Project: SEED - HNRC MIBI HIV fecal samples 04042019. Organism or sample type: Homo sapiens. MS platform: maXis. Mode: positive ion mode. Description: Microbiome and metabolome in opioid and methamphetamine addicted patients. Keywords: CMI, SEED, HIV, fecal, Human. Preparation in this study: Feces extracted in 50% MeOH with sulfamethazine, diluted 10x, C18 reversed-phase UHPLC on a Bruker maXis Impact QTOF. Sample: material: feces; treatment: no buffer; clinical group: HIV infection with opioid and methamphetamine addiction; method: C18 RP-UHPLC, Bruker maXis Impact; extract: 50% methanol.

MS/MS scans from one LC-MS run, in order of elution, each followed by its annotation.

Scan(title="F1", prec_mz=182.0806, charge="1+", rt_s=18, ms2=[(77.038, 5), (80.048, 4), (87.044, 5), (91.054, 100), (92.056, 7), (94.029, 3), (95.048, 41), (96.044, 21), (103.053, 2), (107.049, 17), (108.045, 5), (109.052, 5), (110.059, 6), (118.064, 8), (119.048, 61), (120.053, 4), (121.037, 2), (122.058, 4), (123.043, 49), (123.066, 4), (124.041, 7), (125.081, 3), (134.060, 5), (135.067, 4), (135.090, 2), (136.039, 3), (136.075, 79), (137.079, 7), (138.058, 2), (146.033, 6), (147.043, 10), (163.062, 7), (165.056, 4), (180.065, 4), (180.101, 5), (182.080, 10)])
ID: Tentative: Tyrosine (C9H11NO3, [M+H]+), NC(Cc1ccc(O)cc1)C(=O)O, or a close isomer. (Organic acids and derivatives > Carboxylic acids and derivatives).
Fragment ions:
m/z 182.080 precursor
m/z 165.056 C9H9O3+ (NH3 lost)
m/z 147.043 C9H7O2+ (H2O + NH3 lost)
m/z 136.075 C8H10NO+ (CH2O2 lost)
m/z 123.043 C7H7O2+ (C2H5NO lost)
m/z 119.048 C8H7O+ (CH5NO2 lost)
m/z 118.064 C8H8N+ (CH2O2 + H2O lost)
m/z 107.049 C7H7O+ (C2H5NO2 lost)
m/z 103.053 C8H7+ (CH5NO3 lost)
m/z 95.048 C6H7O+ (C3H5NO2 lost)
m/z 91.054 C7H7+ (C2H5NO3 lost)
m/z 77.038 C6H5+ (C3H7NO3 lost)

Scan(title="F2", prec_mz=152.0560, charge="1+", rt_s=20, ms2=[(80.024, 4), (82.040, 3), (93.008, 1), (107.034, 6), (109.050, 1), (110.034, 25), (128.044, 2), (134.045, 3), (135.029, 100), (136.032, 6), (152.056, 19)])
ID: guanine, C5H5N5O, [M+H]+, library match (level 2). SMILES Nc1nc(=O)c2[nH]cnc2[nH]1 The spectrum does not separate it from Isoguanine (Nc1nc(=O)[nH]c2nc[nH]c12). (Organoheterocyclic compounds > Imidazopyrimidines).
Fragment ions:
m/z 152.056 precursor
m/z 135.029 C5H3N4O+ (NH3 lost)
m/z 134.045 C5H4N5+ (H2O lost)
m/z 110.034 C4H4N3O+ (CH2N2 lost)
m/z 109.050 C4H5N4+ (HNCO lost)

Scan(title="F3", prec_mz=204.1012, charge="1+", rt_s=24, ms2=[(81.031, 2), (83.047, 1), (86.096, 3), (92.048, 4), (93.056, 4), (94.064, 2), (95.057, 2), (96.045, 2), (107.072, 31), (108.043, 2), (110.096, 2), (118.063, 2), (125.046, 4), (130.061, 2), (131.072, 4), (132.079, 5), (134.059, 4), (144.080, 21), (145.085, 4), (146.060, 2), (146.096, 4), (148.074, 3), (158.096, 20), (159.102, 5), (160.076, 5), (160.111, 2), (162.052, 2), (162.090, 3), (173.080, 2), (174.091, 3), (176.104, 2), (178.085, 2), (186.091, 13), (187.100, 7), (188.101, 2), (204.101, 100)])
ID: Ion formula C12H14NO2+; adduct and structure open.
Fragment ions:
m/z 204.101 precursor
m/z 186.091 C12H12NO+ (H2O lost)
m/z 178.085 C10H12NO2+ (C2H2 lost)
m/z 174.091 C11H12NO+ (CH2O lost)
m/z 162.090 C10H12NO+ (C2H2O lost)
m/z 160.111 C11H14N+ (CO2 lost)
m/z 160.076 C10H10NO+ (C2H4O lost)
m/z 158.096 C11H12N+ (CH2O2 lost)
m/z 146.096 C10H12N+ (C2H2O2 lost)
m/z 146.060 C9H8NO+ (C3H6O lost)
m/z 144.080 C10H10N+ (C2H4O2 lost)
m/z 134.059 C8H8NO+ (C4H6O lost)
m/z 108.043 C6H6NO+ (C6H8O lost)
m/z 96.045 C5H6NO+ (C7H8O lost)
m/z 94.064 C6H8N+ (C6H6O2 lost)
m/z 92.048 C6H6N+ (C6H8O2 lost)
Structure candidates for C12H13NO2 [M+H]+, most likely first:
Cc1ccc(Cc2ccc(CO)o2)cn1 (in silico): 0.11
none of these: 0.89

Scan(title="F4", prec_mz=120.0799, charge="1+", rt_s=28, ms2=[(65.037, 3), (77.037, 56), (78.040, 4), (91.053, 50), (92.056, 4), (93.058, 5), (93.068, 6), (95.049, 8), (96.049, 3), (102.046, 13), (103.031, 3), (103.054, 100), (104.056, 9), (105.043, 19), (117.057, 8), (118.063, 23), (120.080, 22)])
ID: Ion formula C8H10N+; adduct and structure open.
Fragment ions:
m/z 120.080 precursor
m/z 103.054 C8H7+ (NH3 lost)
m/z 91.053 C7H7+ (CH3N lost)
m/z 77.037 C6H5+ (C2H5N lost)

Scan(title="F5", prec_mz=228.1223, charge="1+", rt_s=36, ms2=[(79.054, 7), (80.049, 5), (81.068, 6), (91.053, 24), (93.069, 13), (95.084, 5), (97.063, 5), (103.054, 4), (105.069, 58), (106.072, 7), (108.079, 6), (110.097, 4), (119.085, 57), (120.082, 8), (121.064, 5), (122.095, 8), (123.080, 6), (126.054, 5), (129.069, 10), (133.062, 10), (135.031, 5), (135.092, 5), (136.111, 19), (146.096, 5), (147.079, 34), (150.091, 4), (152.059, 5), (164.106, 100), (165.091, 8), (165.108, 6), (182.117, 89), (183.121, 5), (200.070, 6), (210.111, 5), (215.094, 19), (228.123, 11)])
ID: C11H18NO4+; most likely C11H17NO4 as [M+H]+. No structure assigned. Likely class: Carboxylic acids and derivatives.
Fragment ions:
m/z 228.123 precursor
m/z 210.111 C11H16NO3+ (H2O lost)
m/z 182.117 C10H16NO2+ (CH2O2 lost)
m/z 165.091 C10H13O2+ (CH5NO2 lost)
m/z 164.106 C10H14NO+ (CH2O2 + H2O lost)
m/z 150.091 C9H12NO+ (C2H6O3 lost)
m/z 146.096 C10H12N+ (CH6O4 lost)
m/z 136.111 C9H14N+ (C2H4O4 lost)
m/z 129.069 C10H9+ (CH9NO4 lost)
m/z 126.054 C6H8NO2+ (C5H10O2 lost)
m/z 123.080 C8H11O+ (C3H7NO3 lost)
m/z 122.095 C8H12N+ (C3H6O4 lost)
m/z 121.064 C8H9O+ (C3H9NO3 lost)
m/z 119.085 C9H11+ (C2H7NO4 lost)
m/z 110.097 C7H12N+ (C4H6O4 lost)
m/z 108.079 C7H10N+ (C4H8O4 lost)
m/z 105.069 C8H9+ (C3H9NO4 lost)
m/z 103.054 C8H7+ (C3H11NO4 lost)
m/z 95.084 C7H11+ (C4H7NO4 lost)
m/z 93.069 C7H9+ (C4H9NO4 lost)
m/z 91.053 C7H7+ (C4H11NO4 lost)
m/z 80.049 C5H6N+ (C6H12O4 lost)
m/z 79.054 C6H7+ (C5H11NO4 lost)

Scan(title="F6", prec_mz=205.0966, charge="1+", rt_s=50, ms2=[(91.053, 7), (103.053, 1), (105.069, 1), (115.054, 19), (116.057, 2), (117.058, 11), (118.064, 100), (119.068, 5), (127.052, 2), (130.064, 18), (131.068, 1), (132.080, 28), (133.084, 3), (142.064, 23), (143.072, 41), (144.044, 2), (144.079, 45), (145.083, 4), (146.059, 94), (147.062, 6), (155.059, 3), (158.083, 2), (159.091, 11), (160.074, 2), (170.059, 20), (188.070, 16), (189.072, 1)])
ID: Level 2: Tryptophan | C11H12N2O2 | [M+H]+ | c1(CC(N)C(=O)O)c[nH]c2ccccc12. Compound class: Organoheterocyclic compounds > Indoles and derivatives.
Fragment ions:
m/z 188.070 C11H10NO2+ (NH3 lost)
m/z 170.059 C11H8NO+ (H2O + NH3 lost)
m/z 159.091 C10H11N2+ tryptophan immonium
m/z 146.059 C9H8NO+ (C2H5NO lost)
m/z 144.079 C10H10N+ (CH3NO2 lost)
m/z 142.064 C10H8N+ (CH5NO2 lost)
m/z 132.080 C9H10N+ (*Cc1c[nH]c2ccccc12)
m/z 130.064 C9H8N+ indolylmethyl (quinolinium)
m/z 118.064 C8H8N+ (*c1c[nH]c2ccccc12)
m/z 115.054 C9H7+ (C2H6N2O2 lost)
m/z 91.053 C7H7+ (C4H6N2O2 lost)

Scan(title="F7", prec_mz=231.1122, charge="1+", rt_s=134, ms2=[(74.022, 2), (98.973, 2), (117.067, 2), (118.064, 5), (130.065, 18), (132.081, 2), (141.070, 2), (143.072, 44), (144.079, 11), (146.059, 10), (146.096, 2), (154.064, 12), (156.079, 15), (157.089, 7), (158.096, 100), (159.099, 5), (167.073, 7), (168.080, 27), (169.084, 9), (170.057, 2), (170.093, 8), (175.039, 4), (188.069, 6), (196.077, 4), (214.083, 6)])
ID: [M+H]+, C13H14N2O2, CC1NC(C(=O)O)Cc2c1[nH]c1ccccc21, Tetrahydroharman-3-carboxylic acid [level 2]. (Harmala alkaloids).
Fragment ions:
m/z 196.077 C13H10NO+ (H2O + NH3 lost)
m/z 188.069 C11H10NO2+ (C2H5N lost)
m/z 168.080 C12H10N+ (CH5NO2 lost)
m/z 158.096 C11H12N+ (C2H3NO2 lost)
m/z 154.064 C11H8N+ (C2H7NO2 lost)
m/z 146.059 C9H8NO+ (C4H7NO lost)
m/z 130.065 C9H8N+ indolylmethyl (quinolinium)
m/z 118.064 C8H8N+ (C5H7NO2 lost)
m/z 117.067 C4H9N2O2+ (C9H6 lost)
m/z 74.022 C2H4NO2+ (C11H11N lost)

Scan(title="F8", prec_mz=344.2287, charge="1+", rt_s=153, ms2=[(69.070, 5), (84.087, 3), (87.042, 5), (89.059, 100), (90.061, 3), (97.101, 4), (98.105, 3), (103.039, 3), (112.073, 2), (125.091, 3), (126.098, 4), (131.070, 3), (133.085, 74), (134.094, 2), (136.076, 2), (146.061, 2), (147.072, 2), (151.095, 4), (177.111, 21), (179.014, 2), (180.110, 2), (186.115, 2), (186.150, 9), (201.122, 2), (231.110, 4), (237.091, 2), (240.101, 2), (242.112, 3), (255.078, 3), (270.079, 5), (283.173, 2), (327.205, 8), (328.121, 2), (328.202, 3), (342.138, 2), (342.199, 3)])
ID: [M+NH4]+ of C14H30O8: heptaethylene glycol, OCCOCCOCCOCCOCCOCCOCCO. Likely class: Organooxygen compounds.
Fragment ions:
m/z 186.150 C10H20NO2+ (C4H14O6 lost)
m/z 177.111 C8H17O4+ (*CCOCCOCCOCCO)
m/z 133.085 C6H13O3+ (*CCOCCOCCO)
m/z 89.059 C4H9O2+ (*CCOCCO)
m/z 69.070 C5H9+
Structure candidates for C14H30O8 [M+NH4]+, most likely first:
heptaethylene glycol, OCCOCCOCCOCCOCCOCCOCCO: 0.92
none of these: 0.08

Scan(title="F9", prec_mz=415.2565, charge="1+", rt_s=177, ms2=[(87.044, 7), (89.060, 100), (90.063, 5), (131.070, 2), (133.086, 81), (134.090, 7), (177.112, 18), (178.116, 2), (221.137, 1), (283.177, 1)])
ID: [M+H]+, C18H38O10, OCCOCCOCCOCCOCCOCCOCCOCCOCCO, Nonaethylene glycol [level 2]. Belongs to Organic oxygen compounds / Organooxygen compounds.
Fragment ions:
m/z 221.137 C10H21O5+ (*CCOCCOCCOCCOCCO)
m/z 177.112 C8H17O4+ (*CCOCCOCCOCCO)
m/z 133.086 C6H13O3+ (*CCOCCOCCO)
m/z 131.070 C6H11O3+
m/z 89.060 C4H9O2+ (*CCOCCO)
m/z 87.044 C4H7O2+

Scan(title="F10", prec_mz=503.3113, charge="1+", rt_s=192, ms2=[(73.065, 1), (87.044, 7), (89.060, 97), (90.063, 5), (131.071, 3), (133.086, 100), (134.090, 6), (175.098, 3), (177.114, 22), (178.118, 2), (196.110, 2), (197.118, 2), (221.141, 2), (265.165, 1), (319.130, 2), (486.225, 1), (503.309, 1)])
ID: [M+H]+ of C22H46O12: undecaethylene glycol, OCCOCCOCCOCCOCCOCCOCCOCCOCCOCCOCCO. Likely class: Organooxygen compounds.
Fragment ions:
m/z 503.309 precursor
m/z 133.086 C6H13O3+ (*CCOCCOCCO)
m/z 89.060 C4H9O2+ (*CCOCCO)
m/z 87.044 C4H7O2+
Structure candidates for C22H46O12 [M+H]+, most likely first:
undecaethylene glycol, OCCOCCOCCOCCOCCOCCOCCOCCOCCOCCOCCO: 0.96
none of these: 0.04
